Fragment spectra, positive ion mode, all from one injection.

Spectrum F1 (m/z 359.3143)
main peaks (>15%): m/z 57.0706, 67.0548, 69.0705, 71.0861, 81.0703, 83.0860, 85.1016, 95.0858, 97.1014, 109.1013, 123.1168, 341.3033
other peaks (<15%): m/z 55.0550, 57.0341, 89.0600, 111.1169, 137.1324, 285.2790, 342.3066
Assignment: C21H42O4, seen as [M+H]+: MG 18:0. Compound class: monoacylglycerol. RT 728 s.
Annotated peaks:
341.3033: C21H41O3+
285.2790: C18H37O2+
137.1324: C10H17+
123.1168: C9H15+
111.1169: C8H15+
109.1013: C8H13+
97.1014: C7H13+
95.0858: C7H11+
85.1016: C6H13+
83.0860: C6H11+
81.0703: C6H9+
71.0861: C5H11+
69.0705: C5H9+
67.0548: C5H7+
57.0706: C4H9+
57.0341: C3H5O+
55.0550: C4H7+

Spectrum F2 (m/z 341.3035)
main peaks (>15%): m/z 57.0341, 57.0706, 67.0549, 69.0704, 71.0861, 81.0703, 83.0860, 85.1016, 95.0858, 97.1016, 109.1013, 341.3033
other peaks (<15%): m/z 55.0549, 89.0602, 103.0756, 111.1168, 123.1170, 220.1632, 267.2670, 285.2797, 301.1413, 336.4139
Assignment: The ion is C21H41O3+. Likely class: Glycerolipids. Estimated probability 1.00. RT 729 s.
Annotated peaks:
341.3033: precursor
285.2797: C18H37O2+
123.1170: C9H15+
111.1168: C8H15+
109.1013: C8H13+
103.0756: C5H11O2+
97.1016: C7H13+
95.0858: C7H11+
85.1016: C6H13+
83.0860: C6H11+
81.0703: C6H9+
71.0861: C5H11+
69.0704: C5H9+
67.0549: C5H7+
57.0706: C4H9+
57.0341: C3H5O+
55.0549: C4H7+

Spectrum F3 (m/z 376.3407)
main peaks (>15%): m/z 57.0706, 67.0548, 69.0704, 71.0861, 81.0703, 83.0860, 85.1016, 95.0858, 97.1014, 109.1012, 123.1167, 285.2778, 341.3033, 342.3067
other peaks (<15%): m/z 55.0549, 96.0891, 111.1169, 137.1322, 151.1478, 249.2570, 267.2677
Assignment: C21H42O4, seen as [M+NH4]+: MG 18:0. Branching and the place of the chain on the backbone are not determined. Class: monoacylglycerol. RT 731 s.
Annotated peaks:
341.3033: C21H41O3+
285.2778: C18H37O2+
267.2677: C18H35O+
249.2570: C18H33+
151.1478: C11H19+
137.1322: C10H17+
123.1167: C9H15+
111.1169: C8H15+
109.1012: C8H13+
97.1014: C7H13+
95.0858: C7H11+
85.1016: C6H13+
83.0860: C6H11+
81.0703: C6H9+
71.0861: C5H11+

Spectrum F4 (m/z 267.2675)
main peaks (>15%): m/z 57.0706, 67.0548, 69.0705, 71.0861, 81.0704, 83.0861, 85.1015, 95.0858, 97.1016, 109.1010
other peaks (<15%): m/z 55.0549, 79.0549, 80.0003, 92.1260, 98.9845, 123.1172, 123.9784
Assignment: The ion is C18H35O+. Likely class: Fatty Acyls. Estimated probability 1.00. RT 732 s.
Annotated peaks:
123.1172: C9H15+
109.1010: C8H13+
97.1016: C7H13+
95.0858: C7H11+
85.1015: C6H13+
83.0861: C6H11+
81.0704: C6H9+
79.0549: C6H7+
71.0861: C5H11+
69.0705: C5H9+
67.0548: C5H7+
57.0706: C4H9+
55.0549: C4H7+

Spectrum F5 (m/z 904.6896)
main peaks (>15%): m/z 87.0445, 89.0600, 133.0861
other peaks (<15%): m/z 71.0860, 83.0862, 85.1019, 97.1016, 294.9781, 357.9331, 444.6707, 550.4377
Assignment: C46H98NO15+; most likely C46H94O15 as [M+NH4]+. No structure assigned. Likely class: Organooxygen compounds. Estimated probability 0.92. RT 750 s.
Ranked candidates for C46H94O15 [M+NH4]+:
CCCCCCCCCCCCCCCCCCOCCOCCOCCOCCOCCOCCOCCOCCOCCOCCOCCOCCOCCOCCO, p=0.49
not listed, p=0.51
Annotated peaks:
133.0861: C6H13O3+
97.1016: C7H13+
89.0600: C4H9O2+
87.0445: C4H7O2+
85.1019: C6H13+
83.0862: C6H11+
71.0860: C5H11+

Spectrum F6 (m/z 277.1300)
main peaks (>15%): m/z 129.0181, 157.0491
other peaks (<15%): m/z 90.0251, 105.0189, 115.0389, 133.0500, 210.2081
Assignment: Unknown. RT 755 s.

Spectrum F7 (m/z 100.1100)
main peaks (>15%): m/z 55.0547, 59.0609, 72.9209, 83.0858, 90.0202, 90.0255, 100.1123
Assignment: The ion is C6H14N+. Estimated probability 0.92. RT 767 s.
Annotated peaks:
100.1123: precursor
83.0858: C6H11+
55.0547: C4H7+

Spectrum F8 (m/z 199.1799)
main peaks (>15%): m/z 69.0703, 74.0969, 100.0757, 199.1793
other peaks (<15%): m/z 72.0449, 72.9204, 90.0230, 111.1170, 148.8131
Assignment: C11H23N2O+; most likely C11H22N2O as [M+H]+. No structure assigned. Likely class: Organic carbonic acids and derivatives. Estimated probability 0.94. RT 777 s.
Ranked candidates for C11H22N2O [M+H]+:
3-cyclohexyl-1,1-diethylurea, CCN(CC)C(=O)NC1CCCCC1, p=0.20
not listed, p=0.80
Annotated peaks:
199.1793: precursor
111.1170: C8H15+
100.0757: C5H10NO+
74.0969: C4H12N+
72.0449: C3H6NO+
69.0703: C5H9+

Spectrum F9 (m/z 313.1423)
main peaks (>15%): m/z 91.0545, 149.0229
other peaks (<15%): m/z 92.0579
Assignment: Benzyl butyl phthalate, CCCCOC(=O)c1ccccc1C(=O)OCc1ccccc1 or a close isomer (C19H20O4, [M+H]+). Likely class: Benzene and substituted derivatives. Estimated probability 0.97. RT 818 s.
Ranked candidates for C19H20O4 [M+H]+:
Benzyl butyl phthalate, CCCCOC(=O)c1ccccc1C(=O)OCc1ccccc1, p=0.48
not listed, p=0.52
Annotated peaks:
149.0229: C8H5O3+
91.0545: C7H7+

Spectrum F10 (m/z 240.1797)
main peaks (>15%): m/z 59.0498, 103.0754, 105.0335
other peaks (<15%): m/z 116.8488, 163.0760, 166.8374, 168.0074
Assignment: Tetraglyme, COCCOCCOCCOCCOC; C10H22O5, [M+NH4]+. No standard was run. Likely class: Organooxygen compounds. Estimated probability 0.96. RT 826 s.
Ranked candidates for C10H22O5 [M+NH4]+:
Tetraglyme, COCCOCCOCCOCCOC, p=0.96
not listed, p=0.04
Annotated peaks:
103.0754: C5H11O2+ (piece *CCOCCOC)
59.0498: C3H7O+

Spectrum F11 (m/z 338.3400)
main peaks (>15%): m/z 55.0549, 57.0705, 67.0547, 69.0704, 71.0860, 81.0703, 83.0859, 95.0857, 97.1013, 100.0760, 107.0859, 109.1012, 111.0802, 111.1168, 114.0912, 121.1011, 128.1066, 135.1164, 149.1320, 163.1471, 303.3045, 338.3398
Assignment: Lipid FA 22:1 amide (C22H43NO, [M+H]+), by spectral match. Belongs to fatty acid amide. RT 834 s.
Annotated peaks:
338.3398: precursor
303.3045: C22H39+
163.1471: C12H19+
149.1320: C11H17+
135.1164: C10H15+
128.1066: C7H14NO+
121.1011: C9H13+
114.0912: C6H12NO+
111.1168: C8H15+
111.0802: C7H11O+
109.1012: C8H13+
107.0859: C8H11+
100.0760: C5H10NO+
97.1013: C7H13+
95.0857: C7H11+
83.0859: C6H11+
81.0703: C6H9+
71.0860: C5H11+
69.0704: C5H9+
67.0547: C5H7+
57.0705: C4H9+
55.0549: C4H7+

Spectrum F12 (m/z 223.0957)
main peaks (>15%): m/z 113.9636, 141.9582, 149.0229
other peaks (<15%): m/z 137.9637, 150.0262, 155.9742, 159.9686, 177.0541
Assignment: Diethyl phthalate, CCOC(=O)c1ccccc1C(=O)OCC; C12H14O4, [M+H]+. No standard was run. Likely class: Benzene and substituted derivatives. Estimated probability 0.95. RT 857 s.
Ranked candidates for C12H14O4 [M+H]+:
Diethyl phthalate, CCOC(=O)c1ccccc1C(=O)OCC, p=0.95
not listed, p=0.05
Annotated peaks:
177.0541: C10H9O3+
149.0229: C8H5O3+

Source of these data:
The study covers: Bacteria, Fungi
Mass spectrometer: Q Exactive Plus
Study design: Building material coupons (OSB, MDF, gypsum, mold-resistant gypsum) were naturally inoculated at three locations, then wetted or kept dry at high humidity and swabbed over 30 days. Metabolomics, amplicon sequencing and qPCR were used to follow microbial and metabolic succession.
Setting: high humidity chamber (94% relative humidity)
Material: building material coupon swab
Data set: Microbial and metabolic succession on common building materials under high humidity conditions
